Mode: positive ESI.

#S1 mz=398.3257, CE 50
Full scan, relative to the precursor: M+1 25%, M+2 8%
55.054:4 60.081:10[C3H10N+] 64.064:4 69.070:6[C5H9+] 72.875:4 75.065:3 85.028:100[C4H5O2+] 185.004:4 206.156:4 237.789:3 363.773:3 398.328:15[C23H44NO4+ precursor]
Annotation: Composition C23H44NO4+; not identified further. Class: Fatty Acyls. Confidence 1.00. RT 1.4 min.

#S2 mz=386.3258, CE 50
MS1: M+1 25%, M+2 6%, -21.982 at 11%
60.081:8[C3H10N+] 85.028:100[C4H5O2+] 144.103:3 327.253:5[C19H35O4+] 386.326:15[C22H44NO4+ precursor]
Annotation: Composition C22H44NO4+; not identified further. Class: Fatty Acyls. Confidence 0.99. RT 1.4 min.

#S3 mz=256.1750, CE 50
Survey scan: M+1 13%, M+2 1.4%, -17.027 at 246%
89.060:100[C4H9O2+ from *CCOCCO] 133.086:34[C6H13O3+ from *CCOCCOCCO] 239.150:32
Annotation: [M+NH4]+ of C10H22O6: pentaethylene glycol, OCCOCCOCCOCCOCCO. Class: Organooxygen compounds. Confidence 0.91. RT 1.4 min.
Chance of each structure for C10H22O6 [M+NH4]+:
91% pentaethylene glycol, OCCOCCOCCOCCOCCO
9% other

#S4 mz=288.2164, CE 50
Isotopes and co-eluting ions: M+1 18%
59.037:10 67.009:8 73.069:9 85.028:100[C4H5O2+] 100.108:9 103.882:9 114.894:11 231.899:10
Annotation: Composition C15H30NO4+; not identified further. Class: Fatty Acyls. Confidence 0.99. RT 1.5 min.

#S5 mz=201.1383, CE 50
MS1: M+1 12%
85.028:2 130.065:12[C9H8N+] 171.092:7[C11H11N2+] 185.107:3 186.115:100[C12H14N2+•] 201.139:20[C13H17N2+ precursor]
Annotation: Likely formula C13H16N2 ([M+H]+, ion C13H17N2+). Confidence 0.89. RT 1.6 min.

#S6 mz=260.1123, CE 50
60.081:7[C3H10N+] 71.086:3 85.028:100[C4H5O2+] 201.112:6[C10H17O4+]
Annotation: Composition C11H18NO6+; not identified further. Confidence 0.99. RT 1.6 min.

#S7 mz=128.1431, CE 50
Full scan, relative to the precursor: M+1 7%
46.065:76[C2H8N+] 55.054:58[C4H7+] 78.105:9 82.065:11 83.085:54[C6H11+] 128.144:100[C8H18N+ precursor]
Annotation: Composition C8H18N+; not identified further. Confidence 1.00. RT 1.6 min.

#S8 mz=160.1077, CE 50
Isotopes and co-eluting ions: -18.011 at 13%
57.986:16 59.049:47[C3H7O+] 82.926:16 86.060:19[C4H8NO+] 101.060:100[C5H9O2+] 160.109:23[C6H14N3O2+ precursor]
Annotation: Likely formula C6H13N3O2 ([M+H]+, ion C6H14N3O2+). Confidence 0.92. RT 2.1 min.
Chance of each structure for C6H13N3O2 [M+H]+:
29% Guanidinobutyric acid methyl ester, COC(=O)CCCNC(=N)N
4% delta-guanidinovaleric acid, N=C(N)NCCCCC(=O)O
67% other

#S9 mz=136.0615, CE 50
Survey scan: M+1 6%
51.925:1 110.869:2 119.035:6[C5H3N4+] 136.062:100[C5H6N5+ precursor]
Annotation: Composition C5H6N5+; not identified further. Possibly formed in the source. Confidence 1.00. RT 2.3 min.

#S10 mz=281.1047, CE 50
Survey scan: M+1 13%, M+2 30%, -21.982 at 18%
60.081:53[C3H10N+] 117.057:14[C8H7N+•] 143.073:12[C10H9N+•] 152.027:19[C8H7ClN+] 180.021:100[C9H7ClNO+] 222.032:28[C11H9ClNO2+]
Annotation: Composition C14H18ClN2O2+; not identified further. Confidence 1.00. RT 2.3 min.

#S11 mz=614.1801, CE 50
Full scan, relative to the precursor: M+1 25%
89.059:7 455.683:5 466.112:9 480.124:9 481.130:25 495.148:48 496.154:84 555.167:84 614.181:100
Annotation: No annotation. RT 2.7 min.

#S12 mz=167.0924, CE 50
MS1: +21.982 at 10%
81.045:100[C4H5N2+] 98.982:35 122.071:64[C6H8N3+] 139.097:38[C6H11N4+] 167.093:56[C7H11N4O+ precursor]
Annotation: Likely formula C7H10N4O ([M+H]+, ion C7H11N4O+). Confidence 0.91. RT 2.8 min.
Chance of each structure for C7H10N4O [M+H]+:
40% 4-amino-5-formamidomethyl-2-methylpyrimidine, Cc1ncc(CNC=O)c(N)n1
10% 3-methyl-7,8-dihydro-4H-imidazo[4,5-d][1,3]diazepin-8-ol, Cn1cnc2c1NC=NCC2O
6% Cc1cnc(CNC=O)nc1N (in silico)
44% other

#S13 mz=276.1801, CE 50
54.034:23[C3H4N+] 58.065:34[C3H8N+] 59.073:22 60.081:57[C3H10N+] 85.028:100[C4H5O2+] 98.024:38[C4H4NO2+] 120.865:21 141.012:64 195.857:21 244.075:90
Annotation: Composition C13H26NO5+; not identified further. Class: Fatty Acyls. Confidence 0.96. RT 2.9 min.

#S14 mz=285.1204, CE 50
86.097:100[C5H12N+] 153.026:30[C4H6N2NaO3+] 198.053:41[C10H9NNaO2+] 243.240:35
Annotation: Composition C14H18N2NaO3+; not identified further. Another ion of the same compound would help confirm this. Confidence 0.98. RT 3.1 min.

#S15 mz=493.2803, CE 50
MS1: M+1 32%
60.081:63[C3H10N+] 144.080:22[C10H10N+] 146.060:70[C9H8NO+] 188.071:100[C11H10NO2+] 247.145:24
Annotation: Composition C28H37N4O4+; not identified further. Confidence 0.97. RT 3.1 min.
Chance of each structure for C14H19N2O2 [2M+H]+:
30% Hypaphorine, C[N+](C)(C)C(Cc1c[nH]c2ccccc12)C(=O)O
70% other

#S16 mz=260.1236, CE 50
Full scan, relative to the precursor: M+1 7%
58.065:42[C3H8N+] 59.073:38 60.081:37[C3H10N+] 62.939:30 228.098:100[C9H14N3O4+] 260.126:43[C10H18N3O5+ precursor]
Annotation: Ion C10H18N3O5+; neutral C10H17N3O5, RDBE 4; structure open. RT 4.6 min.

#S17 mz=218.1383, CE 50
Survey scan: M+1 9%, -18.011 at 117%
49.062:13 65.084:14 85.028:100[C4H5O2+] 132.003:15
Annotation: Composition C10H20NO4+; not identified further. Confidence 1.00. RT 4.6 min.

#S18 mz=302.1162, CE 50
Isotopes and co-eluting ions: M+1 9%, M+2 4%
60.081:21[C3H10N+] 74.958:17 125.017:43[C5H5N2S+] 139.032:100[C6H7N2S+] 167.027:86[C7H7N2OS+] 199.054:90[C8H11N2O2S+] 258.126:40[C11H20N3O2S+] 263.909:21 274.854:16
Annotation: Likely formula C12H19N3O4S ([M+H]+, ion C12H20N3O4S+). Class: Carboxylic acids and derivatives. Confidence 0.75. RT 4.8 min.
Chance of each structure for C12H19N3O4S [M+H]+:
20% COC(=O)CSc1ncc(CC(C(=O)[O-])[N+](C)(C)C)[nH]1 (in silico)
80% other

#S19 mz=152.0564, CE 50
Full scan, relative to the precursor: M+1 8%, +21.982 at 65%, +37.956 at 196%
109.051:2[C4H5N4+] 110.035:15[C4H4N3O+] 122.071:1 128.045:4 135.030:27[C5H3N4O+] 137.095:3 152.057:100[C5H6N5O+ precursor]
Annotation: Composition C5H6N5O+; not identified further. Class: Imidazopyrimidines. Confidence 1.00. RT 4.9 min.

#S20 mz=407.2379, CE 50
60.081:25[C3H10N+] 66.903:21 85.028:100[C4H5O2+] 94.895:17 94.926:16 184.842:16 204.123:64[C9H18NO4+]
Annotation: Composition C18H35N2O8+; not identified further. Confidence 1.00. RT 5.0 min.

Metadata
Organism: Homo sapiens (uninfected)
Instrument: Thermo Orbitrap Exploris 240
This injection: time: 8 h; material: red blood cells; health: uninfected; dose: 41 µM; chromatography: HILIC; Atlantis Premier BEH Z-HILIC (100 x 2.1mm, 1.7um)
Data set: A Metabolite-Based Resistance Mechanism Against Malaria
